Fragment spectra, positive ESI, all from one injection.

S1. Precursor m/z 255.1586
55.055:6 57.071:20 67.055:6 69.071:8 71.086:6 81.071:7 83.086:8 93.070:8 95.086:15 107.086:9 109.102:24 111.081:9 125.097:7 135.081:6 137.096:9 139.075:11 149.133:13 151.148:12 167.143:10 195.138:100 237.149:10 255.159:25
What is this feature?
Composition C14H23O4+; not identified further. RT 2.8 min.
Annotated peaks: m/z 255.159 C14H23O4+ precursor | m/z 237.149 C14H21O3+ | m/z 195.138 C12H19O2+ | m/z 167.143 C11H19O+ | m/z 151.148 C11H19+ | m/z 149.133 C11H17+ | m/z 139.075 C8H11O2+ | m/z 137.096 C9H13O+ | m/z 135.081 C9H11O+ | m/z 125.097 C8H13O+ | m/z 111.081 C7H11O+ | m/z 109.102 C8H13+ | m/z 107.086 C8H11+ | m/z 95.086 C7H11+ | m/z 93.070 C7H9+ | m/z 83.086 C6H11+ | m/z 81.071 C6H9+ | m/z 71.086 C5H11+ | m/z 69.071 C5H9+ | m/z 67.055 C5H7+ | m/z 57.071 C4H9+ | m/z 55.055 C4H7+

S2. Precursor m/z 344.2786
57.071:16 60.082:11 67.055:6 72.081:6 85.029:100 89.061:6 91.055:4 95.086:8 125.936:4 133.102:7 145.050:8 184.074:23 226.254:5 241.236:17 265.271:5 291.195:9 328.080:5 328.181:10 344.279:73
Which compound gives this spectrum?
Composition C19H38NO4+; not identified further. Likely class: Fatty Acyls. RT 2.8 min.
Annotated peaks: m/z 344.279 C19H38NO4+ precursor | m/z 226.254 C15H32N+ | m/z 145.050 C6H9O4+ | m/z 133.102 C10H13+ | m/z 95.086 C7H11+ | m/z 91.055 C7H7+ | m/z 85.029 C4H5O2+ | m/z 72.081 C4H10N+ | m/z 67.055 C5H7+ | m/z 60.082 C3H10N+ | m/z 57.071 C4H9+

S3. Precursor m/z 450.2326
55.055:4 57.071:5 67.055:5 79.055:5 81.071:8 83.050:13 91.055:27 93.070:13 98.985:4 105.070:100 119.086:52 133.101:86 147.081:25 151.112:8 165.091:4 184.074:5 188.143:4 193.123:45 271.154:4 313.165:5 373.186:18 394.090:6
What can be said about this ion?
Likely formula C20H32O10 ([M+NH4]+, ion C20H36NO10+). Likely class: Carboxylic acids and derivatives. RT 2.8 min.
Annotated peaks: m/z 373.186 C18H29O8+ | m/z 313.165 C16H25O6+ | m/z 271.154 C14H23O5+ | m/z 193.123 C12H17O2+ | m/z 188.143 C13H18N+ | m/z 151.112 C10H15O+ | m/z 147.081 C10H11O+ | m/z 133.101 C10H13+ | m/z 119.086 C9H11+ | m/z 105.070 C8H9+ | m/z 93.070 C7H9+ | m/z 91.055 C7H7+ | m/z 83.050 C5H7O+ | m/z 81.071 C6H9+ | m/z 79.055 C6H7+ | m/z 67.055 C5H7+ | m/z 57.071 C4H9+ | m/z 55.055 C4H7+
Possible structures for C20H32O10 [M+NH4]+ (probability): 5,6,7,8-tetraacetyloxydodecanoic acid, CCCCC(OC(C)=O)C(OC(C)=O)C(OC(C)=O)C(CCCC(=O)O)OC(C)=O, p=0.08 | CC(=O)OCCC(CC(CC(CC(C)OC(C)=O)OC(C)=O)OC(C)=O)OC(C)=O (in silico), p=0.04 | not listed, p=0.88

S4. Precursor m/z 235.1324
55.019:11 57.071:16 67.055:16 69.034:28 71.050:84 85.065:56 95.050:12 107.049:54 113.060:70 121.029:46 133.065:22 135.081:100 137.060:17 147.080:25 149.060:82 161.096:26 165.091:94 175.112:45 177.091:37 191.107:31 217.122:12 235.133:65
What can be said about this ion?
Composition C14H19O3+; not identified further. RT 2.8 min.
Annotated peaks: m/z 235.133 C14H19O3+ precursor | m/z 217.122 C14H17O2+ | m/z 191.107 C12H15O2+ | m/z 177.091 C11H13O2+ | m/z 175.112 C12H15O+ | m/z 165.091 C10H13O2+ | m/z 161.096 C11H13O+ | m/z 149.060 C9H9O2+ | m/z 147.080 C10H11O+ | m/z 137.060 C8H9O2+ | m/z 135.081 C9H11O+ | m/z 133.065 C9H9O+ | m/z 121.029 C7H5O2+ | m/z 113.060 C6H9O2+ | m/z 107.049 C7H7O+ | m/z 95.050 C6H7O+ | m/z 85.065 C5H9O+ | m/z 71.050 C4H7O+ | m/z 69.034 C4H5O+ | m/z 67.055 C5H7+ | m/z 57.071 C4H9+ | m/z 55.019 C3H3O+

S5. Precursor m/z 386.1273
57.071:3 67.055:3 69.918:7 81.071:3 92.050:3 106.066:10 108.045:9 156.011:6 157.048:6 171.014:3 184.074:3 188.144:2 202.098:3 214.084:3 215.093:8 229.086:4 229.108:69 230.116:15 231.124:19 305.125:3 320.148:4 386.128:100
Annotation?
Likely formula C18H19N5O3S ([M+H]+, ion C18H20N5O3S+). RT 2.8 min.
Annotated peaks: m/z 386.128 C18H20N5O3S+ precursor | m/z 231.124 C12H15N4O+ | m/z 230.116 C12H14N4O+• | m/z 229.108 C12H13N4O+ | m/z 215.093 C11H11N4O+ | m/z 202.098 C11H12N3O+ | m/z 156.011 C6H6NO2S+ | m/z 108.045 C6H6NO+ | m/z 106.066 C7H8N+ | m/z 81.071 C6H9+ | m/z 67.055 C5H7+
Possible structures for C18H19N5O3S [M+H]+ (probability): COc1cc(NS(=O)(=O)c2ccc(N)cc2)nc(N(C)c2ccccc2)n1 (in silico), p=0.10 | not listed, p=0.90

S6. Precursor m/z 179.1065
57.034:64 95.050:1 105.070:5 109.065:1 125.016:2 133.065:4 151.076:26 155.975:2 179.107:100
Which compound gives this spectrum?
Composition C11H15O2+; not identified further. RT 2.8 min.
Annotated peaks: m/z 179.107 C11H15O2+ precursor | m/z 151.076 C9H11O2+ | m/z 133.065 C9H9O+ | m/z 105.070 C8H9+ | m/z 57.034 C3H5O+

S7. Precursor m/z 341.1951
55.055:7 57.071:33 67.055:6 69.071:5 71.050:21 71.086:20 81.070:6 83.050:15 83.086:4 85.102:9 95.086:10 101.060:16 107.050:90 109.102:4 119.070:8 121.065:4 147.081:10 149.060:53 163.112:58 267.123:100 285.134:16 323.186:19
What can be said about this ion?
Composition C18H29O6+; not identified further. Likely class: Benzene and substituted derivatives. RT 2.8 min.
Annotated peaks: m/z 323.186 C18H27O5+ | m/z 285.134 C14H21O6+ | m/z 267.123 C14H19O5+ | m/z 163.112 C11H15O+ | m/z 149.060 C9H9O2+ | m/z 147.081 C10H11O+ | m/z 119.070 C5H11O3+ | m/z 107.050 C7H7O+ | m/z 101.060 C5H9O2+ | m/z 95.086 C7H11+ | m/z 85.102 C6H13+ | m/z 83.050 C5H7O+ | m/z 81.070 C6H9+ | m/z 71.086 C5H11+ | m/z 71.050 C4H7O+ | m/z 69.071 C5H9+ | m/z 67.055 C5H7+ | m/z 57.071 C4H9+ | m/z 55.055 C4H7+

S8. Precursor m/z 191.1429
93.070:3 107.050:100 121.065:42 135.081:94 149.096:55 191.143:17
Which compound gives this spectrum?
Composition C13H19O+; not identified further. RT 2.9 min.
Annotated peaks: m/z 191.143 C13H19O+ precursor | m/z 149.096 C10H13O+ | m/z 135.081 C9H11O+ | m/z 121.065 C8H9O+ | m/z 107.050 C7H7O+

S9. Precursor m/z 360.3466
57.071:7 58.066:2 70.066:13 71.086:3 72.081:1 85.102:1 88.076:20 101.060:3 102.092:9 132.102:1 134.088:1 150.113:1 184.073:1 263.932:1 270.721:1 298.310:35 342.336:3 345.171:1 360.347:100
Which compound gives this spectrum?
Likely formula C21H45NO3 ([M+H]+, ion C21H46NO3+). Likely class: Organonitrogen compounds. RT 2.9 min.
Annotated peaks: m/z 360.347 C21H46NO3+ precursor | m/z 298.310 C19H40NO+ | m/z 102.092 C5H12NO+ | m/z 101.060 C5H9O2+ | m/z 88.076 C4H10NO+ | m/z 71.086 C5H11+ | m/z 70.066 C4H8N+ | m/z 58.066 C3H8N+ | m/z 57.071 C4H9+
Possible structures for C21H45NO3 [M+H]+ (probability): CCCCCCCCCCCCCCCN(CCO)CCOCCO (in silico), p=0.22 | not listed, p=0.78

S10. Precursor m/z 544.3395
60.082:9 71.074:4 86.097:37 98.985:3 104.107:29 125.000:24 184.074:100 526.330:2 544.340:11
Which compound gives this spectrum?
Level 3: LPC 20:4 | C28H50NO7P | [M+H]+. The chain is known only by its carbons and double bonds. RT 2.9 min.
Annotated peaks: m/z 544.340 C28H51NO7P+ precursor | m/z 184.074 C5H15NO4P+ | m/z 125.000 C2H6O4P+ | m/z 104.107 C5H14NO+ | m/z 86.097 C5H12N+ | m/z 60.082 C3H10N+

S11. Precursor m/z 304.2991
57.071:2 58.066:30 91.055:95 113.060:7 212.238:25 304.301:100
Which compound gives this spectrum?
[M]+ of C21H38N: Benzododecinium, CCCCCCCCCCCC[N+](C)(C)Cc1ccccc1, or an isomer much like it. Likely class: Benzene and substituted derivatives. RT 2.9 min.
Annotated peaks: m/z 304.301 C21H38N+ precursor | m/z 212.238 C14H30N+ | m/z 91.055 C7H7+ | m/z 58.066 C3H8N+
Possible structures for C21H38N [M]+ (probability): Benzododecinium, CCCCCCCCCCCC[N+](C)(C)Cc1ccccc1, p=0.48 | not listed, p=0.52

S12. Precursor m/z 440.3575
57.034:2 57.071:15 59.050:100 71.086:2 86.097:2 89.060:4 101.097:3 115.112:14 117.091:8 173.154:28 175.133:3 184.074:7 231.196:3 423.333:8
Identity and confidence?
Likely formula C22H46O7 ([M+NH4]+, ion C22H50NO7+). Likely class: Organooxygen compounds. RT 3.0 min.
Annotated peaks: m/z 423.333 C22H47O7+ | m/z 173.154 C10H21O2+ | m/z 117.091 C6H13O2+ | m/z 115.112 C7H15O+ | m/z 89.060 C4H9O2+ | m/z 59.050 C3H7O+ | m/z 57.071 C4H9+
Possible structures for C22H46O7 [M+NH4]+ (probability): CCCCOCC(C)OCC(C)OCC(C)OCC(C)OCC(C)OCC(C)O, p=0.29 | CCCCOC(C)COC(C)COC(C)COC(C)COC(C)COC(C)CO, p=0.18 | CC(C)COC(C)COC(C)COC(C)COC(C)COC(C)COC(C)CO, p=0.04 | not listed, p=0.49

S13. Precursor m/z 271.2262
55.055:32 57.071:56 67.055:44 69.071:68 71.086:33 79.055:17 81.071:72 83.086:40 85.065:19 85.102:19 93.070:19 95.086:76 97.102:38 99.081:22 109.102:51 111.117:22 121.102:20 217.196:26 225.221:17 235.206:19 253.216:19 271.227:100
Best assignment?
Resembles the [M+H]+ spectrum of FA 16:1 (m/z 255.2319); the precursor differs by +O. 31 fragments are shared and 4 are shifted. Ion C16H31O3+, neutral C16H30O3. Reads as an extra oxygen (hydroxylated or oxidized form). The link is tentative. RT 3.0 min.
Annotated peaks: m/z 271.227 C16H31O3+ precursor | m/z 253.216 C16H29O2+ | m/z 235.206 C16H27O+ | m/z 121.102 C9H13+ | m/z 111.117 C8H15+ | m/z 109.102 C8H13+ | m/z 99.081 C6H11O+ | m/z 97.102 C7H13+ | m/z 95.086 C7H11+ | m/z 93.070 C7H9+ | m/z 85.102 C6H13+ | m/z 85.065 C5H9O+ | m/z 83.086 C6H11+ | m/z 81.071 C6H9+ | m/z 79.055 C6H7+ | m/z 71.086 C5H11+ | m/z 69.071 C5H9+ | m/z 67.055 C5H7+ | m/z 57.071 C4H9+ | m/z 55.055 C4H7+

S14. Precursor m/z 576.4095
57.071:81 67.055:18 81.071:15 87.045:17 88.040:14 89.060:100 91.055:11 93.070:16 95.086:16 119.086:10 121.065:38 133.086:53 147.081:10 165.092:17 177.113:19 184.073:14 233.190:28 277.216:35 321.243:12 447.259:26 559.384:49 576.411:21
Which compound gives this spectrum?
Composition C30H58NO9+; not identified further. Likely class: Benzene and substituted derivatives. RT 3.0 min.
Annotated peaks: m/z 576.411 C30H58NO9+ precursor | m/z 559.384 C30H55O9+ | m/z 233.190 C16H25O+ | m/z 184.073 C9H12O4+• | m/z 177.113 C8H17O4+ | m/z 165.092 C10H13O2+ | m/z 147.081 C10H11O+ | m/z 133.086 C6H13O3+ | m/z 121.065 C8H9O+ | m/z 119.086 C9H11+ | m/z 95.086 C7H11+ | m/z 93.070 C7H9+ | m/z 91.055 C7H7+ | m/z 89.060 C4H9O2+ | m/z 87.045 C4H7O2+ | m/z 81.071 C6H9+ | m/z 67.055 C5H7+ | m/z 57.071 C4H9+

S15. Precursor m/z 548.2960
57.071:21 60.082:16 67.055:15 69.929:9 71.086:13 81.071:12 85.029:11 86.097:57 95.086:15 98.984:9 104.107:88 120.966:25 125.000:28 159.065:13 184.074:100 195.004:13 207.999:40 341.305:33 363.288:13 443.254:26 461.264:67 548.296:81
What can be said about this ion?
Composition C24H48NNaO9P+; not identified further. Likely class: Glycerophospholipids. RT 3.0 min.
Annotated peaks: m/z 548.296 C24H48NNaO9P+ precursor | m/z 443.254 C21H41NaO6P+ | m/z 363.288 C21H40NaO3+ | m/z 341.305 C21H41O3+ | m/z 207.999 C3H8NNaO6P+ | m/z 195.004 C3H9NaO6P+ | m/z 159.065 C7H11O4+ | m/z 104.107 C5H14NO+ | m/z 95.086 C7H11+ | m/z 86.097 C5H12N+ | m/z 85.029 C4H5O2+ | m/z 81.071 C6H9+ | m/z 71.086 C5H11+ | m/z 67.055 C5H7+ | m/z 60.082 C3H10N+ | m/z 57.071 C4H9+

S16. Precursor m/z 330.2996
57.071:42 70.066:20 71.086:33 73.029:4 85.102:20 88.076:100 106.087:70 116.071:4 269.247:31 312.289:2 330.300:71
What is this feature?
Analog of Lauryl diethanolamide (CCCCCCCCCCCC(=O)N(CCO)CCO); mass difference +42.0470, +C3H6. 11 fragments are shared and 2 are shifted. Ion C19H40NO3+, neutral C19H39NO3. Probably C3H6 more (longer chain); the site is not known. The scaffold is a hypothesis. RT 3.0 min.
Annotated peaks: m/z 330.300 C19H40NO3+ precursor | m/z 269.247 C17H33O2+ | m/z 106.087 C4H12NO2+ | m/z 88.076 C4H10NO+ | m/z 85.102 C6H13+ | m/z 73.029 C3H5O2+ | m/z 71.086 C5H11+ | m/z 70.066 C4H8N+ | m/z 57.071 C4H9+

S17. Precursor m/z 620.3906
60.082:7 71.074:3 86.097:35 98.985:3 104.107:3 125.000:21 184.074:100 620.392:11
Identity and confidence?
Composition C31H59NO9P+; not identified further. Likely class: Glycerophospholipids. RT 3.0 min.
Annotated peaks: m/z 620.392 C31H59NO9P+ precursor | m/z 184.074 C5H15NO4P+ | m/z 125.000 C2H6O4P+ | m/z 86.097 C5H12N+ | m/z 60.082 C3H10N+

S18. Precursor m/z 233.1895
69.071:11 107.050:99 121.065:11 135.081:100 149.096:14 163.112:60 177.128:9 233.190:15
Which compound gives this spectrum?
Composition C16H25O+; not identified further. RT 3.1 min.
Annotated peaks: m/z 233.190 C16H25O+ precursor | m/z 177.128 C12H17O+ | m/z 163.112 C11H15O+ | m/z 149.096 C10H13O+ | m/z 135.081 C9H11O+ | m/z 121.065 C8H9O+ | m/z 107.050 C7H7O+ | m/z 69.071 C5H9+

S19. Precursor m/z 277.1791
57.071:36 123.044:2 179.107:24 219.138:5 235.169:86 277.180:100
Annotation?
Composition C17H25O3+; not identified further. RT 3.1 min.
Annotated peaks: m/z 277.180 C17H25O3+ precursor | m/z 235.169 C15H23O2+ | m/z 219.138 C14H19O2+ | m/z 179.107 C11H15O2+ | m/z 57.071 C4H9+

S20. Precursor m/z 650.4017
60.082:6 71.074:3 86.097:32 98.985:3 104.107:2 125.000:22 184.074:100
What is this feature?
Lipid PC 24:2;O2 (C32H61NO10P, [M]+); chains and positions are not fixed. RT 3.1 min.
Annotated peaks: m/z 184.074 C5H15NO4P+ | m/z 125.000 C2H6O4P+ | m/z 86.097 C5H12N+ | m/z 60.082 C3H10N+

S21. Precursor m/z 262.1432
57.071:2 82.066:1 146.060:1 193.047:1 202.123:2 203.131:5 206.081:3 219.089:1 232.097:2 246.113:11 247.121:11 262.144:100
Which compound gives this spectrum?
Likely formula C15H19NO3 ([M+H]+, ion C15H20NO3+). Likely class: Benzoxazoles. RT 3.1 min.
Annotated peaks: m/z 262.144 C15H20NO3+ precursor | m/z 247.121 C14H17NO3+• | m/z 246.113 C14H16NO3+ | m/z 206.081 C11H12NO3+ | m/z 203.131 C13H17NO+• | m/z 202.123 C13H16NO+ | m/z 146.060 C9H8NO+ | m/z 82.066 C5H8N+ | m/z 57.071 C4H9+

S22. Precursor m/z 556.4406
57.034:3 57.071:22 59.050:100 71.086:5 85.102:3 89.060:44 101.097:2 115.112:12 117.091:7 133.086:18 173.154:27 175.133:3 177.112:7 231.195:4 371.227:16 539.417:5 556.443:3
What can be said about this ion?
Likely formula C28H58O9 ([M+NH4]+, ion C28H62NO9+). Likely class: Organooxygen compounds. RT 3.1 min.
Annotated peaks: m/z 556.443 C28H62NO9+ precursor | m/z 539.417 C28H59O9+ | m/z 177.112 C8H17O4+ | m/z 173.154 C10H21O2+ | m/z 133.086 C6H13O3+ | m/z 117.091 C6H13O2+ | m/z 115.112 C7H15O+ | m/z 89.060 C4H9O2+ | m/z 71.086 C5H11+ | m/z 59.050 C3H7O+ | m/z 57.071 C4H9+
Possible structures for C28H58O9 [M+NH4]+ (probability): CCCCOCC(C)OCC(C)OCC(C)OCC(C)OCC(C)OCC(C)OCC(C)OCC(C)O, p=0.49 | CCCCOC(C)COC(C)COC(C)COC(C)COC(C)COC(C)COC(C)COC(C)CO, p=0.08 | not listed, p=0.43

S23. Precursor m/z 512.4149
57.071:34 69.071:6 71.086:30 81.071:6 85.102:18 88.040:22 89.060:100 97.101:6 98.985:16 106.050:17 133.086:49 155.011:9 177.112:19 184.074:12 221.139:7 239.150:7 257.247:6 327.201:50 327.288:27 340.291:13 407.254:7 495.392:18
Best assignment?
Composition C26H58NO8+; not identified further. Likely class: Organooxygen compounds. RT 3.1 min.
Annotated peaks: m/z 495.392 C26H55O8+ | m/z 239.150 C10H23O6+ | m/z 221.139 C10H21O5+ | m/z 184.074 C9H12O4+• | m/z 177.112 C8H17O4+ | m/z 133.086 C6H13O3+ | m/z 97.101 C7H13+ | m/z 89.060 C4H9O2+ | m/z 85.102 C6H13+ | m/z 81.071 C6H9+ | m/z 71.086 C5H11+ | m/z 69.071 C5H9+ | m/z 57.071 C4H9+

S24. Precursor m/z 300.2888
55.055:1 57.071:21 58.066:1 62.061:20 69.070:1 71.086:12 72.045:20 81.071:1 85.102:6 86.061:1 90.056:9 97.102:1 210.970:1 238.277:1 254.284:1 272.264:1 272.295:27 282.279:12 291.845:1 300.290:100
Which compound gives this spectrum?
Lipid: NAE 16:0 (C18H37NO2, [M+H]+). RT 3.2 min.
Annotated peaks: m/z 300.290 C18H38NO2+ precursor | m/z 272.295 C17H38NO+ | m/z 254.284 C17H36N+ | m/z 90.056 C3H8NO2+ | m/z 86.061 C4H8NO+ | m/z 85.102 C6H13+ | m/z 72.045 C3H6NO+ | m/z 71.086 C5H11+ | m/z 62.061 C2H8NO+ | m/z 58.066 C3H8N+ | m/z 57.071 C4H9+

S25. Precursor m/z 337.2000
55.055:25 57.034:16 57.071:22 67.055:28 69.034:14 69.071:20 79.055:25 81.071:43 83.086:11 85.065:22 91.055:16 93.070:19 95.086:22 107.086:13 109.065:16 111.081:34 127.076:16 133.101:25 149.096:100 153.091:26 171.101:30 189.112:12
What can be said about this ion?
Likely formula C19H28O5 ([M+H]+, ion C19H29O5+). RT 3.2 min.
Annotated peaks: m/z 189.112 C9H17O4+ | m/z 171.101 C9H15O3+ | m/z 153.091 C9H13O2+ | m/z 149.096 C10H13O+ | m/z 133.101 C10H13+ | m/z 127.076 C7H11O2+ | m/z 111.081 C7H11O+ | m/z 109.065 C7H9O+ | m/z 107.086 C8H11+ | m/z 95.086 C7H11+ | m/z 93.070 C7H9+ | m/z 91.055 C7H7+ | m/z 85.065 C5H9O+ | m/z 83.086 C6H11+ | m/z 81.071 C6H9+ | m/z 79.055 C6H7+ | m/z 69.071 C5H9+ | m/z 69.034 C4H5O+ | m/z 67.055 C5H7+ | m/z 57.071 C4H9+ | m/z 57.034 C3H5O+ | m/z 55.055 C4H7+

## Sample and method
Organism: Mus musculus
Mass spectrometer: Q Exactive Plus
Health: influenza
Treatment: influenza A virus infection
Extract: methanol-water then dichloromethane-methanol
Latitude and longitude as deposited: 35.19 N, 97.44 W
Method: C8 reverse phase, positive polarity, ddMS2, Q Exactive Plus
Material: plasma
Data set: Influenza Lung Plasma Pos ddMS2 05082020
